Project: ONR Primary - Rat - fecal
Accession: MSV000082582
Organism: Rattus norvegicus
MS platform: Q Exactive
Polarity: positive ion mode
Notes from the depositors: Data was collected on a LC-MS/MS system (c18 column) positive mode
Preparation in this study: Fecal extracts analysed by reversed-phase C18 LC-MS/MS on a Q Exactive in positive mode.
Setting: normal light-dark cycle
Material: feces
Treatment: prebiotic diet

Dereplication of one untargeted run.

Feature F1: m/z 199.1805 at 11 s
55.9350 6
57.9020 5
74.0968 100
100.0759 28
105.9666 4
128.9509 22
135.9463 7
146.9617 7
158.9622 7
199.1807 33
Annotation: Ion C11H23N2O+, likely [M+H]+ of C11H22N2O; structure open. Likely class: Organic carbonic acids and derivatives. (p = 0.98).
Structure candidates for C11H22N2O [M+H]+, most likely first: 3-cyclohexyl-1,1-diethylurea, CCN(CC)C(=O)NC1CCCCC1: 0.18; something else: 0.82

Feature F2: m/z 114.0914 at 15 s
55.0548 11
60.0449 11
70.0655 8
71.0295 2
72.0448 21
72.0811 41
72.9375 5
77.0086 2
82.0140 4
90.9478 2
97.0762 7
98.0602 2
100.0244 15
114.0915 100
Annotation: Ion formula C6H12NO+; adduct and structure open. Possibly formed in the source. (p = 0.98)

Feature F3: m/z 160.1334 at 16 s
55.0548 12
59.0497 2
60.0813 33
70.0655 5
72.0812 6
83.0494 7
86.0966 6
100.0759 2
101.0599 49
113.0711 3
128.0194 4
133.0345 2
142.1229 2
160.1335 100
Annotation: Ion formula C8H18NO2+; adduct and structure open. (p = 1.00)

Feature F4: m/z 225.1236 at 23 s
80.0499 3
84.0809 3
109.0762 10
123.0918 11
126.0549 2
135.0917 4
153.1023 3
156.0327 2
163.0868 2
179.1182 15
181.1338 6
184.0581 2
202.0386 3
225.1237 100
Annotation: Ion formula C11H17N2O3+; adduct and structure open. (p = 0.99)

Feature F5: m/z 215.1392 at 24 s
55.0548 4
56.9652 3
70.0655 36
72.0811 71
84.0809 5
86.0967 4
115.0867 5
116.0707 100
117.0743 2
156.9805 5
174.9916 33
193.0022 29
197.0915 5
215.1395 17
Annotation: [M+H]+ of C10H18N2O3. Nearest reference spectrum Valylproline, CC(C)C(N)C(=O)N1CCCC1C(=O)O; the fit is partial, so an isomer is as likely.

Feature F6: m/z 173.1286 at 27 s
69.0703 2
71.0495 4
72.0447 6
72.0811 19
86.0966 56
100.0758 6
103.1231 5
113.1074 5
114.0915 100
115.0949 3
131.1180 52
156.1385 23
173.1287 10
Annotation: [M+H]+ of N-(4-acetamidobutyl)acetamide (C8H16N2O2); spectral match. CC(=O)NCCCCNC(C)=O

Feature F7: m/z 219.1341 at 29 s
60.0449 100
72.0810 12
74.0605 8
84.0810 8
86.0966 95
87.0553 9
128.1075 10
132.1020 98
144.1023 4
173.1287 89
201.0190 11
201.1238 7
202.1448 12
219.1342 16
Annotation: Serylleucine, C9H18N2O4, [M+H]+, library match (level 2). SMILES N(C(=O)C(N)CO)C(CC(C)C)C(=O)O The isomer Ser-Ile (CCC(C)C(NC(=O)C(N)CO)C(=O)O) fits about as well.

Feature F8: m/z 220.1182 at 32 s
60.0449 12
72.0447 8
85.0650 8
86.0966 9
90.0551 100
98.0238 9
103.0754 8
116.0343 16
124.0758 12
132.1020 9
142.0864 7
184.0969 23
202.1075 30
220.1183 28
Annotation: [M+H]+ of pantothenic acid (C9H17NO5); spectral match. CC(C)(CO)C(O)C(=O)NCCC(=O)O. Belongs to Organic oxygen compounds > Organooxygen compounds.

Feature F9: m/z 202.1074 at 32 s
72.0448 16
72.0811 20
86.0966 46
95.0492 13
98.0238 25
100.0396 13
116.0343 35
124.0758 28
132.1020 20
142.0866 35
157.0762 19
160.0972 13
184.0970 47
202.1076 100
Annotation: Ion formula C9H16NO4+; adduct and structure open. (p = 1.00)

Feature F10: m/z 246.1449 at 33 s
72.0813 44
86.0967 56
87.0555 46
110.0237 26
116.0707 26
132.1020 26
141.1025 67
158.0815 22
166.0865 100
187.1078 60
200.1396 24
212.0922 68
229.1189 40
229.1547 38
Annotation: Ion C10H20N3O4+, likely [M+H]+ of C10H19N3O4; structure open. (p = 0.98).
Structure candidates for C10H19N3O4 [M+H]+, most likely first: Asparaginyl-Isoleucine, CCC(C)C(NC(=O)C(N)CC(N)=O)C(=O)O: 0.11; Asn-Leu, CC(C)CC(NC(=O)C(N)CC(N)=O)C(=O)O: 0.05; something else: 0.84

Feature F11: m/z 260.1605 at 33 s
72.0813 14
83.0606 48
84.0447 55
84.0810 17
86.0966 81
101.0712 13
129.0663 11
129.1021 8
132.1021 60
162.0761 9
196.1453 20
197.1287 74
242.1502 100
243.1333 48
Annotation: Ion C11H22N3O4+, likely [M+H]+ of C11H21N3O4; structure open. Likely class: Carboxylic acids and derivatives. (p = 0.97).
Structure candidates for C11H21N3O4 [M+H]+, most likely first: Gln-Ile, CCC(C)C(NC(=O)C(N)CCC(N)=O)C(=O)O: 0.10; Gln-Leu, CC(C)CC(NC(=O)C(N)CCC(N)=O)C(=O)O: 0.06; something else: 0.84

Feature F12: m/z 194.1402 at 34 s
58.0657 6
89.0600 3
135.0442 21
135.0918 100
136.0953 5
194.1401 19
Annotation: Ion C9H16N5+, likely [M+H]+ of C9H15N5; structure open. (p = 0.92)

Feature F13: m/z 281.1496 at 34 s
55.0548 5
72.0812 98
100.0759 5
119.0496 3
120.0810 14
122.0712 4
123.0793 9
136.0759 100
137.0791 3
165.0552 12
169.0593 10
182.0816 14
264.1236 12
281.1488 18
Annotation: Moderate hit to Val-Tyr, CC(C)C(N)C(=O)NC(Cc1ccc(O)cc1)C(=O)O; C14H20N2O4 as [M+H]+. The formula is firmer than the structure. Could also be Tyrosyl-Valine (CC(C)C(NC(=O)C(N)Cc1ccc(O)cc1)C(=O)O).

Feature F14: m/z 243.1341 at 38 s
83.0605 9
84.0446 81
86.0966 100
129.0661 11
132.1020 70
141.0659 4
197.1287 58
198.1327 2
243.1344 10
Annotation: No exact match. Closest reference: Pyroglutamylvaline, CC(C)C(NC(=O)C1CCC(=O)N1)C(=O)O ([M+H]+ 229.1183), shifted by +14.0157 (+CH2). So [M+H]+ of C11H18N2O4. Probably one more CH2 (methylated form or homolog); the site is not known. The scaffold is a hypothesis.

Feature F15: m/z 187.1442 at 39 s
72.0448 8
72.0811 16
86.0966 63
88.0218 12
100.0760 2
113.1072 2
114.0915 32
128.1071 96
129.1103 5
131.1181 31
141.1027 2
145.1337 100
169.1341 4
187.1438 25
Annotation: [M+H]+ of N-(5-acetamidopentyl)acetamide (C9H18N2O2); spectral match. CC(=O)NCCCCCNC(C)=O A positional isomer or stereoisomer could give the same spectrum. Class: Organic acids and derivatives / Carboxylic acids and derivatives.

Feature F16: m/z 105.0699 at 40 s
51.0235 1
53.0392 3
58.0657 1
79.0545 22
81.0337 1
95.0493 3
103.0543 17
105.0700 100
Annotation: Ion formula C8H9+; adduct and structure open. (p = 1.00)

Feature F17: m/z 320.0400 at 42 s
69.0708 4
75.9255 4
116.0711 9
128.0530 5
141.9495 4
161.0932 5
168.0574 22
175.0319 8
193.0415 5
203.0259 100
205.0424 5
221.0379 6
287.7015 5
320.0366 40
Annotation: No annotation.

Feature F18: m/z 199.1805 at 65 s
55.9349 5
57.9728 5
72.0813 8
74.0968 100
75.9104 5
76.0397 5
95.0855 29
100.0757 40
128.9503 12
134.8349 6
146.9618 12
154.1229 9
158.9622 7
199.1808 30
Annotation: Ion C11H23N2O+, likely [M+H]+ of C11H22N2O; structure open. (p = 0.94).
Structure candidates for C11H22N2O [M+H]+, most likely first: 3-cyclohexyl-1,1-diethylurea, CCN(CC)C(=O)NC1CCCCC1: 0.17; something else: 0.83

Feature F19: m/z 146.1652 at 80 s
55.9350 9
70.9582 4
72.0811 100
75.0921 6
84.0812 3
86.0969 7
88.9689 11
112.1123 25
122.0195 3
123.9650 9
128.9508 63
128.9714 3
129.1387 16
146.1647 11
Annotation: [M+H]+ of C7H19N3: spermidine, NCCCCNCCCN. Likely class: Organonitrogen compounds. (p = 0.90).
Structure candidates for C7H19N3 [M+H]+, most likely first: spermidine, NCCCCNCCCN: 0.90; something else: 0.10

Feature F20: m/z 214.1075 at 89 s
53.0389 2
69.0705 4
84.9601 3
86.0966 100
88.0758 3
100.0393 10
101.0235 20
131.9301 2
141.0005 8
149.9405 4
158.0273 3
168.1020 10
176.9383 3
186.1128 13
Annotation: Ion formula C10H16NO4+; adduct and structure open. Likely class: Carboxylic acids and derivatives. (p = 1.00)

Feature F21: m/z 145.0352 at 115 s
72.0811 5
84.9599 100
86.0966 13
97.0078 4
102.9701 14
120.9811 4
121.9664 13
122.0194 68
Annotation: Unassigned.

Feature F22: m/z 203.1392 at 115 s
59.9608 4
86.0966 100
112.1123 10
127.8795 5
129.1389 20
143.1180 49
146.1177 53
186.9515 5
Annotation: Ion formula C9H19N2O3+; adduct and structure open. Likely class: Carboxylic acids and derivatives. (p = 1.00)

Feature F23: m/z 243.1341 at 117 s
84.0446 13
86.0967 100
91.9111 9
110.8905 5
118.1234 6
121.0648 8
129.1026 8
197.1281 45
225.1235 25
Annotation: Ion C11H19N2O4+, likely [M+H]+ of C11H18N2O4; structure open. Likely class: Carboxylic acids and derivatives. (p = 0.96).
Structure candidates for C11H18N2O4 [M+H]+, most likely first: CC(C)CC1NC(=O)C(CCC(=O)O)NC1=O: 0.19; something else: 0.81

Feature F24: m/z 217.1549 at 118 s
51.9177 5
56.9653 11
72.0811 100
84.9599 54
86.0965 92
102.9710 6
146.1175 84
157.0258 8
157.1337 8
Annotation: Ion C10H21N2O3+, likely [M+H]+ of C10H20N2O3; structure open. Likely class: Carboxylic acids and derivatives. (p = 0.94)

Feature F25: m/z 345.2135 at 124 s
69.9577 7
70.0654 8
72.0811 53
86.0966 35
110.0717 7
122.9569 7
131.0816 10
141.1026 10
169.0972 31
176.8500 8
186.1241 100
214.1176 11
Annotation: Ion C15H29N4O5+, likely [M+H]+ of C15H28N4O5; structure open. (p = 0.93).
Structure candidates for C15H28N4O5 [M+H]+, most likely first: Asn-Val-Ile, CCC(C)C(NC(=O)C(NC(=O)C(N)CC(N)=O)C(C)C)C(=O)O: 0.11; Asn-Val-Leu, CC(C)CC(NC(=O)C(NC(=O)C(N)CC(N)=O)C(C)C)C(=O)O: 0.05; something else: 0.84

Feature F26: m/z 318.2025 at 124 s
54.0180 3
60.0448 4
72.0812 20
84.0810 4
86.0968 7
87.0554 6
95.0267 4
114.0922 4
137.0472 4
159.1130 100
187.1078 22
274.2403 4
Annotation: Ion C14H28N3O5+, likely [M+H]+ of C14H27N3O5; structure open. Likely class: Carboxylic acids and derivatives. (p = 0.99).
Structure candidates for C14H27N3O5 [M+H]+, most likely first: Ser-Val-Leu, CC(C)CC(NC(=O)C(NC(=O)C(N)CO)C(C)C)C(=O)O: 0.15; Ser-Val-Ile, CCC(C)C(NC(=O)C(NC(=O)C(N)CO)C(C)C)C(=O)O: 0.12; something else: 0.73

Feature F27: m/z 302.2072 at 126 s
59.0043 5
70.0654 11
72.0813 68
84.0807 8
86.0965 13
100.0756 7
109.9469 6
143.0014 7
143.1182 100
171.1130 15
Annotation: Ion C14H28N3O4+, likely [M+H]+ of C14H27N3O4; structure open. (p = 0.97).
Structure candidates for C14H27N3O4 [M+H]+, most likely first: Ala-Val-Ile, CCC(C)C(NC(=O)C(NC(=O)C(C)N)C(C)C)C(=O)O: 0.17; Ala-Val-Leu, CC(C)CC(NC(=O)C(NC(=O)C(C)N)C(C)C)C(=O)O: 0.12; something else: 0.71

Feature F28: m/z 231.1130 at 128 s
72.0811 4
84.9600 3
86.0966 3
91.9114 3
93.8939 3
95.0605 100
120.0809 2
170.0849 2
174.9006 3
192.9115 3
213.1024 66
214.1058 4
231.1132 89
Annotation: Ion C13H15N2O2+, likely [M+H]+ of C13H14N2O2; structure open. (p = 0.72)

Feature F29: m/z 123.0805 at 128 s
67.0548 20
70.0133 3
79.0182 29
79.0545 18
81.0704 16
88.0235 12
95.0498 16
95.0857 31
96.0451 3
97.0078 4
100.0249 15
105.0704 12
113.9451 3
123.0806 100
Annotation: Ion C8H11O+, likely [M+H]+ of C8H10O; structure open. (p = 0.85)

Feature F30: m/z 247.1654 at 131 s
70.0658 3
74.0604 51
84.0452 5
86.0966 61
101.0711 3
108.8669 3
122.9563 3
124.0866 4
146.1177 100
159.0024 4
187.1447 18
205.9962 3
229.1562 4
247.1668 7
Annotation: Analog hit: Thr-Ile | CCC(C)C(NC(=O)C(N)C(C)O)C(=O)O | [M+H]+ | delta +14.0157 | +CH2. Likely C11H22N2O4, observed as [M+H]+. The formula is firmer than the structure.

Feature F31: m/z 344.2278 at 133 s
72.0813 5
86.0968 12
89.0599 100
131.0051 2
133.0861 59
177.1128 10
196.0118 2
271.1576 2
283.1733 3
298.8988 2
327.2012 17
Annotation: [M+NH4]+ of C14H30O8: heptaethylene glycol, OCCOCCOCCOCCOCCOCCOCCO. (p = 0.94).
Structure candidates for C14H30O8 [M+NH4]+, most likely first: heptaethylene glycol, OCCOCCOCCOCCOCCOCCOCCO: 0.94; something else: 0.06

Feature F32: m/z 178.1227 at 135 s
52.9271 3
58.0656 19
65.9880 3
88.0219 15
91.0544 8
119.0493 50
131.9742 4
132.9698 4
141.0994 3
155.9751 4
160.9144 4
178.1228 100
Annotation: Ion formula C11H16NO+; adduct and structure open. (p = 1.00).
Structure candidates for C11H16NO [M]+, most likely first: trimethyl(phenacyl)azanium, C[N+](C)(C)CC(=O)c1ccccc1: 0.23; (3-formylphenyl)methyl-trimethylazanium, C[N+](C)(C)Cc1cccc(C=O)c1: 0.18; (2-formylphenyl)methyl-trimethylazanium, C[N+](C)(C)Cc1ccccc1C=O: 0.17; (4-formylphenyl)methyl-trimethylazanium, C[N+](C)(C)Cc1ccc(C=O)cc1: 0.04; something else: 0.38

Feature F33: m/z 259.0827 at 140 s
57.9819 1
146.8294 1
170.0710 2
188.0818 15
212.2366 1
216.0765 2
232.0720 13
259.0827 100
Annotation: Ion C12H11N4O3+, likely [M+H]+ of C12H10N4O3; structure open. (p = 0.97).
Structure candidates for C12H10N4O3 [M+H]+, most likely first: 8-methoxy-7-methyl-1H-benzo[g]pteridine-2,4-dione, COc1cc2nc3[nH]c(=O)[nH]c(=O)c3nc2cc1C: 0.10; 11-hydroxylumichrome, Cc1cc2nc3[nH]c(=O)[nH]c(=O)c3nc2cc1CO: 0.07; something else: 0.83
